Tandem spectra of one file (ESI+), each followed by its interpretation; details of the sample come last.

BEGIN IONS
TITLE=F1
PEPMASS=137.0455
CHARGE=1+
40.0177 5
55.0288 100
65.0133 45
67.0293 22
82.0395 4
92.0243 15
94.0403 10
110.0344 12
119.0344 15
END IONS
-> Hypoxanthine, C5H4N4O, [M+H]+, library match (level 2). SMILES O=c1[nH]cnc2[nH]cnc12. RT = 98 s.
Peak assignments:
- 119.0344 C5H3N4+
- 110.0344 C4H4N3O+
- 94.0403 C4H4N3+
- 92.0243 C4H2N3+
- 82.0395 C3H4N3+
- 67.0293 C3H3N2+
- 65.0133 C3HN2+
- 55.0288 C2H3N2+
- 40.0177 C2H2N+

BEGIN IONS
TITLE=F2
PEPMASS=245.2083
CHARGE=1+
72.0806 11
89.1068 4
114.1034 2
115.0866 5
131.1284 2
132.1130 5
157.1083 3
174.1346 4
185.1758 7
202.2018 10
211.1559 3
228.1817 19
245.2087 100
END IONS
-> Ion C10H25N6O+, likely [M+H]+ of C10H24N6O; structure open. Class: Carboximidic acids and derivatives. RT = 85 s.
Peak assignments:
- 245.2087 C10H25N6O+ precursor
- 228.1817 C10H22N5O+
- 202.2018 C9H24N5+
- 185.1758 C9H21N4+
- 174.1346 C6H16N5O+
- 157.1083 C6H13N4O+
- 132.1130 C5H14N3O+
- 131.1284 C5H15N4+
- 115.0866 C5H11N2O+
- 89.1068 C4H13N2+
- 72.0806 C4H10N+
Ranked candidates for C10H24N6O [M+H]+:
- N=C(NCCCCN)NCCCCNC(N)=O (in silico) 0.13
- none of these 0.87

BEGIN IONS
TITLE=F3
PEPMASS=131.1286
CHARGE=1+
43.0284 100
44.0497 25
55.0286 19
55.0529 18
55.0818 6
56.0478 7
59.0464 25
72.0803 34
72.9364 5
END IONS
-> Level 3: C5H14N4 | [M+H]+ | Agmatine or isomer | N=C(N)NCCCCN. Compound class: Organonitrogen compounds. RT = 86 s.
Peak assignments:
- 72.0803 C4H10N+
- 55.0286 C2H3N2+
- 44.0497 C2H6N+

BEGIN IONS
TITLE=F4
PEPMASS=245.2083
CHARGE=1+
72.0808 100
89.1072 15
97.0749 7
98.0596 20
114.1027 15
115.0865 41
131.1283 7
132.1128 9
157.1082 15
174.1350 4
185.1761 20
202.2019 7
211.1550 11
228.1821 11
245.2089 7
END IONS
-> Ion C10H25N6O+, likely [M+H]+ of C10H24N6O; structure open. Class: Carboxylic acids and derivatives. RT = 83 s.
Peak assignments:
- 245.2089 C10H25N6O+ precursor
- 228.1821 C10H22N5O+
- 202.2019 C9H24N5+
- 185.1761 C9H21N4+
- 174.1350 C6H16N5O+
- 157.1082 C6H13N4O+
- 132.1128 C5H14N3O+
- 131.1283 C5H15N4+
- 115.0865 C5H11N2O+
- 114.1027 C5H12N3+
- 98.0596 C5H8NO+
- 97.0749 C5H9N2+
- 89.1072 C4H13N2+
- 72.0808 C4H10N+

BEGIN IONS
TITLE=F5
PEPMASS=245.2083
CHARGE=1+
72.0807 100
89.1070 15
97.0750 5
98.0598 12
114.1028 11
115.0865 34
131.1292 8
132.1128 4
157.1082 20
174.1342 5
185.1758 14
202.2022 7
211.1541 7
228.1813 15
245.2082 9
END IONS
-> Ion C10H25N6O+, likely [M+H]+ of C10H24N6O; structure open. Class: Carboxylic acids and derivatives. RT = 84 s.
Peak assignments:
- 245.2082 C10H25N6O+ precursor
- 228.1813 C10H22N5O+
- 202.2022 C9H24N5+
- 185.1758 C9H21N4+
- 174.1342 C6H16N5O+
- 157.1082 C6H13N4O+
- 132.1128 C5H14N3O+
- 131.1292 C5H15N4+
- 115.0865 C5H11N2O+
- 114.1028 C5H12N3+
- 98.0598 C5H8NO+
- 97.0750 C5H9N2+
- 89.1070 C4H13N2+
- 72.0807 C4H10N+

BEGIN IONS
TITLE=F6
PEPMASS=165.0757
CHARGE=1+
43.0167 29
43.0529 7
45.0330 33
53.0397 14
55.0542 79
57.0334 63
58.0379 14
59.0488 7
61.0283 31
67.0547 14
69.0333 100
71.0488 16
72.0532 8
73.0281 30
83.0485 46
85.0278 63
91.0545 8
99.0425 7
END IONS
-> Ion formula C6H13O5+; adduct and structure open. RT = 95 s.
Peak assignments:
- 85.0278 C4H5O2+
- 83.0485 C5H7O+
- 73.0281 C3H5O2+
- 71.0488 C4H7O+
- 69.0333 C4H5O+
- 67.0547 C5H7+
- 61.0283 C2H5O2+
- 59.0488 C3H7O+
- 57.0334 C3H5O+
- 55.0542 C4H7+
- 45.0330 C2H5O+
Ranked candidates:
- 2-[(1R)-1,2-dihydroxyethyl]oxolane-3,4-diol, OCC(O)C1OCC(O)C1O as [M+H]+ 0.06
- 3,4,5-trihydroxy-2-(hydroxymethyl)pentanal, O=CC(CO)C(O)C(O)CO as [M+H]+ 0.06
- 1,5-anhydro-glucitol, OCC1OCC(O)C(O)C1O as [M+H]+ 0.04
- Arabino-2-deoxyhexose, OCC1OC(O)CC(O)C1O as [M+H]+ 0.04
- Mannitol, OCC(O)C(O)C(O)C(O)CO as [M+H-H2O]+ 0.03
- none of these 0.77

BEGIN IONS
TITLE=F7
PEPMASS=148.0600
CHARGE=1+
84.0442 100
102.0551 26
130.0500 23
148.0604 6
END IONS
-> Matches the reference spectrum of glutamic acid. Formula C5H9NO4, ion [M+H]+, structure OC(=O)C(N)CCC(=O)O. Belongs to Organic acids and derivatives / Carboxylic acids and derivatives. RT = 92 s.
Peak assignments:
- 148.0604 C5H10NO4+ precursor
- 130.0500 C5H8NO3+
- 102.0551 C4H8NO2+
- 84.0442 C4H6NO+

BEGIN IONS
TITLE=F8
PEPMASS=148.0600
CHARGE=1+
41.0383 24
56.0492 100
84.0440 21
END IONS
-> Ion formula C5H10NO4+; adduct and structure open. Class: Carboxylic acids and derivatives. RT = 93 s.
Peak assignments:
- 84.0440 C4H6NO+
- 56.0492 C3H6N+
- 41.0383 C3H5+

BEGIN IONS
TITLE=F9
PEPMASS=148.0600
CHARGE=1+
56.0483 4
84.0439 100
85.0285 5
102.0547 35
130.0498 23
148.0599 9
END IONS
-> Putatively glutamic acid (C5H9NO4, [M+H]+): NC(CCC(=O)O)C(=O)O. (Organic acids and derivatives / Carboxylic acids and derivatives). RT = 90 s.
Peak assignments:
- 148.0599 C5H10NO4+ precursor
- 130.0498 C5H8NO3+
- 102.0547 C4H8NO2+
- 85.0285 C4H5O2+
- 84.0439 C4H6NO+

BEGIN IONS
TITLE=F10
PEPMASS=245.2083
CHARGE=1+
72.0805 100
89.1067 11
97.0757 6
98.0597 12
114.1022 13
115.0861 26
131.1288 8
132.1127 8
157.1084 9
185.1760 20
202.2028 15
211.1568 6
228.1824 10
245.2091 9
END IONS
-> Ion C10H25N6O+, likely [M+H]+ of C10H24N6O; structure open. Class: Carboxylic acids and derivatives. RT = 88 s.
Peak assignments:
- 245.2091 C10H25N6O+ precursor
- 228.1824 C10H22N5O+
- 202.2028 C9H24N5+
- 185.1760 C9H21N4+
- 157.1084 C6H13N4O+
- 132.1127 C5H14N3O+
- 131.1288 C5H15N4+
- 115.0861 C5H11N2O+
- 114.1022 C5H12N3+
- 98.0597 C5H8NO+
- 97.0757 C5H9N2+
- 89.1067 C4H13N2+
- 72.0805 C4H10N+

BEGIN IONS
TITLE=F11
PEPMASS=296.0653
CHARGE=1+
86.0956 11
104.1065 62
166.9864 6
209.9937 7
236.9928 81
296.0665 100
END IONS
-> C8H20NO6P, seen as [M+K]+; assigned to Glycero-3-phosphocholine, C[N+](C)(C)CCOP(=O)([O-])OCC(O)CO. RT = 90 s.
Peak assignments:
- 296.0665 C8H20KNO6P+ precursor
- 236.9928 C5H11KO6P+ from *CCOP(=O)([O-])OCC(O)CO
- 166.9864 C2H9KO4P+
- 104.1065 C5H14NO+ choline
- 86.0956 C5H12N+
Ranked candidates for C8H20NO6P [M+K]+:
- Glycero-3-phosphocholine, C[N+](C)(C)CCOP(=O)([O-])OCC(O)CO 0.93
- none of these 0.07

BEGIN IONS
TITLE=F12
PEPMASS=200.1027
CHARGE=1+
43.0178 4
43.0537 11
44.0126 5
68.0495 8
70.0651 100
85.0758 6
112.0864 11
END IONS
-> Ion C8H14N3O3+, likely [M+H]+ of C8H13N3O3; structure open. Class: Carboxylic acids and derivatives. RT = 102 s.
Peak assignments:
- 112.0864 C5H10N3+
- 85.0758 C4H9N2+
- 70.0651 C4H8N+
- 68.0495 C4H6N+
- 44.0126 CH2NO+
- 43.0537 C3H7+
- 43.0178 C2H3O+
Ranked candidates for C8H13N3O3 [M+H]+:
- CC(=O)NC(CCCNC#N)C(=O)O (in silico) 0.10
- none of these 0.90

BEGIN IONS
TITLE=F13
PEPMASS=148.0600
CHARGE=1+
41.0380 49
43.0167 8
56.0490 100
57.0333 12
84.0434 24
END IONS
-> Putatively glutamic acid (C5H9NO4, [M+H]+): NC(CCC(=O)O)C(=O)O. RT = 90 s.
Peak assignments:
- 84.0434 C4H6NO+
- 56.0490 C3H6N+
- 41.0380 C3H5+

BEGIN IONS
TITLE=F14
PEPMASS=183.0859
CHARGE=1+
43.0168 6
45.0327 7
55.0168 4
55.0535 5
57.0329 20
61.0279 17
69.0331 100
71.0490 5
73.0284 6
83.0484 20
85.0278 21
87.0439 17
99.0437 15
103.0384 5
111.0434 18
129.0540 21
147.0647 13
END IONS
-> Tentative: Mannitol (C6H14O6, [M+H]+), OCC(O)C(O)C(O)C(O)CO, or a close isomer. RT = 96 s.
Peak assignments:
- 147.0647 C6H11O4+
- 129.0540 C6H9O3+
- 111.0434 C6H7O2+
- 103.0384 C4H7O3+
- 99.0437 C5H7O2+
- 87.0439 C4H7O2+
- 85.0278 C4H5O2+
- 83.0484 C5H7O+
- 73.0284 C3H5O2+
- 71.0490 C4H7O+
- 69.0331 C4H5O+
- 61.0279 C2H5O2+
- 57.0329 C3H5O+
- 55.0535 C4H7+
- 55.0168 C3H3O+

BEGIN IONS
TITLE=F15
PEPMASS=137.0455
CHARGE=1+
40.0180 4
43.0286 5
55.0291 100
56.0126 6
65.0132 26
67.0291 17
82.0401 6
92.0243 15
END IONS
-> Level 2: Hypoxanthine | C5H4N4O | [M+H]+ | O=c1[nH]cnc2[nH]cnc12. RT = 102 s.
Peak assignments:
- 92.0243 C4H2N3+
- 82.0401 C3H4N3+
- 67.0291 C3H3N2+
- 65.0132 C3HN2+
- 56.0126 C2H2NO+
- 55.0291 C2H3N2+
- 40.0180 C2H2N+

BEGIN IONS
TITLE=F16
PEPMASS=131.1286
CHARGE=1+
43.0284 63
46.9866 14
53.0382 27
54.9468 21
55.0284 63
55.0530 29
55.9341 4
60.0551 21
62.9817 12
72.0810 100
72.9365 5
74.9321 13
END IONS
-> [M+H]+ of C5H14N4. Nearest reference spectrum Agmatine, C(=N)(N)NCCCCN; the fit is partial, so an isomer is as likely. Compound class: Organonitrogen compounds. RT = 82 s.
Peak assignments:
- 72.0810 C4H10N+
- 55.0284 C2H3N2+

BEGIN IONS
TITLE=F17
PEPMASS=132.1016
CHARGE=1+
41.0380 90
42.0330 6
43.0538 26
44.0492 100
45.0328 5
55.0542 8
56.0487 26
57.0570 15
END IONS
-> Ion C6H14NO2+, likely [M+H]+ of C6H13NO2; structure open. Class: Carboxylic acids and derivatives. RT = 100 s.
Peak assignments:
- 56.0487 C3H6N+
- 55.0542 C4H7+
- 45.0328 C2H5O+
- 44.0492 C2H6N+
- 43.0538 C3H7+
- 42.0330 C2H4N+
- 41.0380 C3H5+
Ranked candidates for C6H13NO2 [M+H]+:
- Leucine, CC(C)CC(N)C(=O)O 0.40
- Isoleucine, CCC(C)C(N)C(=O)O 0.20
- none of these 0.40

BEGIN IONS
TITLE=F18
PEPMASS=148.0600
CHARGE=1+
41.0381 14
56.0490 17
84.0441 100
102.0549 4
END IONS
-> [M+H]+, C5H9NO4, NC(CCC(=O)O)C(=O)O, glutamic acid [level 2]. Belongs to Organic acids and derivatives > Carboxylic acids and derivatives. RT = 90 s.
Peak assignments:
- 102.0549 C4H8NO2+
- 84.0441 C4H6NO+
- 56.0490 C3H6N+
- 41.0381 C3H5+

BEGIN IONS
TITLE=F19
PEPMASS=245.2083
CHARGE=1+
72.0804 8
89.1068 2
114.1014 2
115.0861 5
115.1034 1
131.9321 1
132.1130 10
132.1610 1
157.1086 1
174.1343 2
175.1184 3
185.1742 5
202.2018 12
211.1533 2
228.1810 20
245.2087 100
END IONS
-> Ion C10H25N6O+, likely [M+H]+ of C10H24N6O; structure open. Class: Carboximidic acids and derivatives. RT = 89 s.
Peak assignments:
- 245.2087 C10H25N6O+ precursor
- 228.1810 C10H22N5O+
- 202.2018 C9H24N5+
- 174.1343 C6H16N5O+
- 157.1086 C6H13N4O+
- 132.1130 C5H14N3O+
- 115.0861 C5H11N2O+
- 114.1014 C5H12N3+
- 89.1068 C4H13N2+
- 72.0804 C4H10N+
Ranked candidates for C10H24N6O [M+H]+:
- N=C(NCCCCN)NCCCCNC(N)=O (in silico) 0.13
- none of these 0.87

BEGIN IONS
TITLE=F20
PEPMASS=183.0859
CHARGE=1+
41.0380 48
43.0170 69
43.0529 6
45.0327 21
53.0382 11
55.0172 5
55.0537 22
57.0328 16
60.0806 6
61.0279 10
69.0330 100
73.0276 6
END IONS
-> Formula C6H14O6, ion [M+H]+. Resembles Mannitol (OCC(O)C(O)C(O)C(O)CO) but not peak for peak; possibly an isomer. Belongs to Organic oxygen compounds > Organooxygen compounds. RT = 96 s.
Peak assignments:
- 73.0276 C3H5O2+
- 69.0330 C4H5O+
- 61.0279 C2H5O2+
- 57.0328 C3H5O+
- 55.0537 C4H7+
- 55.0172 C3H3O+
- 53.0382 C4H5+
- 45.0327 C2H5O+
- 43.0170 C2H3O+
- 41.0380 C3H5+

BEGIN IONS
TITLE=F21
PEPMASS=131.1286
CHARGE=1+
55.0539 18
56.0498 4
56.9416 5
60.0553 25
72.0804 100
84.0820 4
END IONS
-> C5H14N4, seen as [M+H]+; assigned to Agmatine, N=C(N)NCCCCN. Class: Organonitrogen compounds. RT = 85 s.
Peak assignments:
- 72.0804 C4H10N+ from *CCCCN
- 56.0498 C3H6N+
Ranked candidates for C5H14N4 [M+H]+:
- Agmatine, N=C(N)NCCCCN 0.91
- none of these 0.09

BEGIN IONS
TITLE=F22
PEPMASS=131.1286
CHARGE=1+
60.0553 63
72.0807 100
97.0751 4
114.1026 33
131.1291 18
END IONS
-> C5H14N4, seen as [M+H]+; assigned to Agmatine, N=C(N)NCCCCN. Class: Organonitrogen compounds. RT = 81 s.
Peak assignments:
- 131.1291 C5H15N4+ precursor
- 114.1026 C5H12N3+
- 72.0807 C4H10N+ from *CCCCN
Ranked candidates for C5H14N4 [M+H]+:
- Agmatine, N=C(N)NCCCCN 0.95
- none of these 0.05

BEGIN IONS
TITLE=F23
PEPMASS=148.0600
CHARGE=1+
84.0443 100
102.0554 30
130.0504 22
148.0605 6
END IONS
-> Putatively glutamic acid (C5H9NO4, [M+H]+): NC(CCC(=O)O)C(=O)O. Compound class: Carboxylic acids and derivatives. RT = 94 s.
Peak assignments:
- 148.0605 C5H10NO4+ precursor
- 130.0504 C5H8NO3+
- 102.0554 C4H8NO2+
- 84.0443 C4H6NO+

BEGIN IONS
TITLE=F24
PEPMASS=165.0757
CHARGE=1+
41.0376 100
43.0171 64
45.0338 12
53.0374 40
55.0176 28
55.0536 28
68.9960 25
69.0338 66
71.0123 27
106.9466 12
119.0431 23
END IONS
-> Ion C6H13O5+, likely [M+H]+ of C6H12O5; structure open. RT = 95 s.
Peak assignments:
- 71.0123 C3H3O2+
- 69.0338 C4H5O+
- 68.9960 C3HO2+
- 55.0536 C4H7+
- 55.0176 C3H3O+
- 45.0338 C2H5O+
- 43.0171 C2H3O+
- 41.0376 C3H5+
Ranked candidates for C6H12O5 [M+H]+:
- 2-[(1R)-1,2-dihydroxyethyl]oxolane-3,4-diol, OCC(O)C1OCC(O)C1O 0.27
- 1,5-anhydro-glucitol, OCC1OCC(O)C(O)C1O 0.14
- 1-[(2R)-oxiran-2-yl]butane-1,2,3,4-tetrol, OCC(O)C(O)C(O)C1CO1 0.05
- none of these 0.54

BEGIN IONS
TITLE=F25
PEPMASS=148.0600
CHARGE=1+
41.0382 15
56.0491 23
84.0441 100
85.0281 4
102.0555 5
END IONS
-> Putatively glutamic acid (C5H9NO4, [M+H]+): O=C(O)C(N)CCC(=O)O. RT = 93 s.
Peak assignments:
- 102.0555 C4H8NO2+
- 85.0281 C4H5O2+
- 84.0441 C4H6NO+
- 56.0491 C3H6N+
- 41.0382 C3H5+

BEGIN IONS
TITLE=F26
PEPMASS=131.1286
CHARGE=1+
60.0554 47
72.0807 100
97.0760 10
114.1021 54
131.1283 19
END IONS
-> C5H14N4, seen as [M+H]+; assigned to Agmatine, N=C(N)NCCCCN. Class: Organonitrogen compounds. RT = 85 s.
Peak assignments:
- 131.1283 C5H15N4+ precursor
- 114.1021 C5H12N3+
- 72.0807 C4H10N+ from *CCCCN
Ranked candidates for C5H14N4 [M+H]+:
- Agmatine, N=C(N)NCCCCN 0.95
- none of these 0.05

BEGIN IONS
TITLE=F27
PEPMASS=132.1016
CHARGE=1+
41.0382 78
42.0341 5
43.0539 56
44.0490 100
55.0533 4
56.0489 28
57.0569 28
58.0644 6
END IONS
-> Ion C6H14NO2+, likely [M+H]+ of C6H13NO2; structure open. Class: Carboxylic acids and derivatives. RT = 98 s.
Peak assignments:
- 58.0644 C3H8N+
- 56.0489 C3H6N+
- 55.0533 C4H7+
- 44.0490 C2H6N+
- 43.0539 C3H7+
- 42.0341 C2H4N+
- 41.0382 C3H5+
Ranked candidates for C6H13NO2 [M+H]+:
- Leucine, CC(C)CC(N)C(=O)O 0.40
- Isoleucine, CCC(C)C(N)C(=O)O 0.20
- none of these 0.40

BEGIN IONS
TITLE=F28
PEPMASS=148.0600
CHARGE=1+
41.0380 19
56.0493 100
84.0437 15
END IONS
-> [M+H]+ of glutamic acid (C5H9NO4); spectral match. NC(CCC(=O)O)C(=O)O. Compound class: Carboxylic acids and derivatives. RT = 94 s.
Peak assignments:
- 84.0437 C4H6NO+
- 56.0493 C3H6N+
- 41.0380 C3H5+

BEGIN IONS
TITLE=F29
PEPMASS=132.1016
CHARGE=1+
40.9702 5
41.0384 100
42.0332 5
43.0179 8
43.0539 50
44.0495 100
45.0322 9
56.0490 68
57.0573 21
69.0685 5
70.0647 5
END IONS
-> Ion C6H14NO2+, likely [M+H]+ of C6H13NO2; structure open. Class: Carboxylic acids and derivatives. RT = 101 s.
Peak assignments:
- 70.0647 C4H8N+
- 56.0490 C3H6N+
- 44.0495 C2H6N+
- 43.0539 C3H7+
- 43.0179 C2H3O+
- 42.0332 C2H4N+
- 41.0384 C3H5+
Ranked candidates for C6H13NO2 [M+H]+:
- Leucine, CC(C)CC(N)C(=O)O 0.40
- Isoleucine, CCC(C)C(N)C(=O)O 0.20
- none of these 0.40

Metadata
Source: Aspergillus section Flavi
Mass spectrometer: Agilent Quadrupole Time-of-Flight LC/MS
Preparation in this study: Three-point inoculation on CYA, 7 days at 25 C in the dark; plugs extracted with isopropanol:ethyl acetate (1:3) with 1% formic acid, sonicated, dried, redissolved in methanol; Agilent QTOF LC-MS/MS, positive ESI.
Sample: extract: isopropanol:ethyl acetate (1:3) with 1% formic acid; medium: Czapek yeast agar (CYA); time: 7 days; material: agar culture plugs
Dataset: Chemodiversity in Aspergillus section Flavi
